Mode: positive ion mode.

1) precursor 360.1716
360.1716 / 67.7 = precursor; 342.1611 / 9.7 = C19H21FN3O2+ (loss of H2O); 317.1842 / 18.4; 316.1823 / 100.0 = C18H23FN3O+ (loss of CO2); 314.1666 / 10.5 = C18H21FN3O+ (loss of CH2O2); 288.1496 / 3.1 = C19H18N3+ (loss of H5FO3); 286.0983 / 4.9 = C15H13FN3O2+ (loss of C4H10O); 285.1280 / 3.6 = C18H18FO2+ (loss of CH5N3O); 257.1074 / 4.8 = C18H13N2+ (loss of CH10FNO3); 246.1110 / 11.5; 245.1084 / 92.7; 231.0927 / 10.4; 217.0780 / 3.3 = C12H10FN2O+ (loss of C7H13NO2); 204.0693 / 16.2 = C11H9FN2O+•; 203.0617 / 11.4 = C11H8FN2O+ (loss of C8H15NO2)
Call: Level 2: Enrofloxacin | C19H22FN3O3 | [M+H]+ | c1(F)cc2c(=O)c(C(=O)O)cn(C3CC3)c2cc1N1CCN(CC)CC1. tR 3.0 min.

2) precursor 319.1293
284.1118 / 4.4; 283.1089 / 22.1 = C16H15N2O3+ (loss of 2 H2O); 257.0967 / 4.3; 256.0973 / 32.6 = C15H14NO3+ (loss of CH5NO2); 255.1131 / 25.7 = C15H15N2O2+ (loss of CH2O2 + H2O); 242.1002 / 16.9; 241.0984 / 100.0 = C14H13N2O2+ (loss of C2H6O3); 240.0897 / 15.0 = C14H12N2O2+•; 229.0987 / 14.3; 228.1024 / 4.4 = C14H14NO2+ (loss of C2H5NO3); 227.1194 / 16.0; 227.0770 / 5.1; 226.0749 / 35.3 = C13H10N2O2+•; 225.0696 / 5.7; 214.1054 / 4.4; 213.1037 / 15.2; 212.0954 / 12.2 = C13H12N2O+•; 198.0811 / 4.9
Call: Ion C16H19N2O5+, likely [M+H]+ of C16H18N2O5; structure open. Estimated probability 0.93. tR 3.3 min.
Possible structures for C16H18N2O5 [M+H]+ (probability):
- C=CC1=C(C)C(O)(C=C2NC(=O)C(CCC(=O)O)=C2C)NC1=O: 9%
- C=CC1=C(C)C(=O)NC1(O)C=C1NC(=O)C(CCC(=O)O)=C1C: 8%
- C=CC1=C(C)C(=O)NC1=CC1(O)NC(=O)C(CCC(=O)O)=C1C: 5%
- none of these: 78%

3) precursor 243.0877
243.0862 / 76.6 = precursor; 217.0853 / 8.9; 216.0781 / 77.2; 209.8681 / 5.1; 200.0974 / 7.1; 199.1001 / 7.0; 199.0670 / 18.0; 198.0657 / 60.1 = C11H8N3O+ (loss of CH3NO); 190.9587 / 7.5; 183.0835 / 5.6; 173.0918 / 6.8; 172.0875 / 100.0 = C10H10N3+ (loss of C2HNO2); 170.0674 / 13.4; 167.0230 / 5.5; 157.0600 / 5.5; 145.0760 / 5.6 = C9H9N2+ (loss of C3H2N2O2); 130.1458 / 6.3; 128.1367 / 5.2
Call: [M+H]+, C12H10N4O2, Cc1cc2nc3[nH]c(=O)[nH]c(=O)c3nc2cc1C, lumichrome [level 2] No standard was run, so an isomer is possible. tR 3.4 min.

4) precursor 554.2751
554.2725 / 13.9 = precursor; 552.2316 / 10.9; 536.2620 / 15.7; 518.2546 / 26.6; 500.2436 / 38.3; 483.2370 / 9.2; 482.2325 / 33.4; 460.2467 / 9.3; 448.2753 / 15.5; 447.2711 / 50.2 = C24H40NaO6+ (loss of C2H5NO2S); 430.2639 / 24.1; 429.2621 / 100.0 = C24H38NaO5+ (loss of C2H7NO3S); 412.2517 / 16.3 = C22H38NO4S+ (loss of C4H7NaO4); 411.2514 / 53.2; 393.2385 / 28.7; 336.2418 / 12.5; 335.2357 / 23.5; 148.0042 / 84.5 = C2H7NNaO3S+
Call: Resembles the [M+Na]+ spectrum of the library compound (CC(CCC(=O)NCCS(=O)(=O)O)C1C(O)CC2C3C(O)CC4CC(O)CCC4(C)C3CCC21C, m/z 538.2809); the precursor differs by +O. That gives C26H45NO8S ([M+Na]+). Likely change: an extra oxygen (hydroxylated or oxidized form). The formula is firmer than the structure. tR 3.9 min.

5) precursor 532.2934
478.2612 / 16.9 = C26H40NO5S+ (loss of 3 H2O); 461.2557 / 10.4; 460.2523 / 33.9 = C26H38NO4S+ (loss of H8O4); 353.2468 / 18.6 = C24H33O2+ (loss of C2H13NO6S); 336.2400 / 23.4; 335.2367 / 100.0 = C24H31O+ (loss of C2H15NO7S); 317.2251 / 25.3; 307.2417 / 6.7 = C23H31+; 253.1589 / 22.6 = C18H21O+; 235.1484 / 10.2 = C18H19+; 227.1429 / 29.0 = C16H19O+; 225.1648 / 8.0 = C17H21+; 211.1483 / 15.3 = C16H19+; 209.1338 / 9.8; 208.0641 / 21.4 = C7H14NO4S+; 199.1481 / 10.3 = C15H19+; 197.1326 / 6.7 = C15H17+; 126.0223 / 18.7 = C2H8NO3S+
Call: Ion C26H46NO8S+, likely [M+H]+ of C26H45NO8S; structure open. Likely class: Steroids and steroid derivatives. Estimated probability 0.99. tR 3.9 min.
Possible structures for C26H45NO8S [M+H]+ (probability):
- CC(CCC(=O)NCCS(=O)(=O)O)C1CCC2(O)C3C(O)CC4CC(O)CC(O)C4(C)C3CCC12C: 4%
- CC(CCC(=O)NCCS(=O)(=O)O)C1CCC2C3C(O)C(O)C4CC(O)CCC4(C)C3CC(O)C12C (in silico): 3%
- CC(CCC(=O)NCCS(=O)(=O)O)C1CCC2C3C(O)CC4CC(O)CC(O)C4(C)C3CC(O)C12C (in silico): 3%
- none of these: 90%

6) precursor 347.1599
284.1102 / 4.0; 283.1081 / 37.5 = C16H15N2O3+ (loss of C2H8O2); 256.1159 / 6.7; 255.1140 / 26.0 = C15H15N2O2+ (loss of C3H8O3); 242.1003 / 14.4; 241.0972 / 100.0 = C14H13N2O2+ (loss of C4H10O3); 240.0897 / 19.3 = C14H12N2O2+•; 229.0960 / 14.0; 227.1176 / 10.6 = C14H15N2O+ (loss of C4H8O4); 227.0778 / 6.0; 226.0739 / 34.7 = C13H10N2O2+•; 225.0660 / 3.5; 214.1073 / 3.9; 213.1022 / 16.4 = C13H13N2O+ (loss of C5H10O4); 212.0955 / 5.5; 210.0914 / 3.5; 198.0809 / 4.0
Call: Ion C18H23N2O5+, likely [M+H]+ of C18H22N2O5; structure open. Estimated probability 0.95. tR 3.9 min.

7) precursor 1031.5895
1031.5897 / 7.0 = precursor; 518.3006 / 4.6; 517.3018 / 15.7; 516.2985 / 54.9; 499.2915 / 9.2; 498.2878 / 31.3; 481.2805 / 6.0; 480.2770 / 20.5; 464.2680 / 7.7; 463.2696 / 29.8; 462.2664 / 100.0 = C26H40NO4S+; 338.2549 / 3.8; 337.2516 / 14.6 = C16H37N2O3S+; 208.0634 / 8.4
Call: Ion formula C52H91N2O14S2+; adduct and structure open. Likely class: Steroids and steroid derivatives. Estimated probability 1.00. tR 4.2 min.

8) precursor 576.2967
576.2913 / 4.1 = precursor; 532.3051 / 8.4; 516.2947 / 3.6; 515.2984 / 13.6; 514.2953 / 41.0 = C28H45NNaO4S+ (loss of CH2O3); 512.2791 / 7.4; 389.2834 / 3.2; 150.0000 / 4.5 = C7H4NOS+; 149.0058 / 3.3; 148.0039 / 100.0
Call: Ion C29H47NNaO7S+, likely [M+Na]+ of C29H47NO7S; structure open. Estimated probability 0.93. tR 4.6 min.

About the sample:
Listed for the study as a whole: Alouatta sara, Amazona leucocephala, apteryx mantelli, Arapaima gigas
Mass spectrometer: maXis
Method: Kinetex Polar C18, qTOF maXis, positive mode
Extract: methanol, 6x diluted
Data set: FB-IIN-GNPS Bile acids animal extracts 88 pos
Tags: bile acids, animal extract
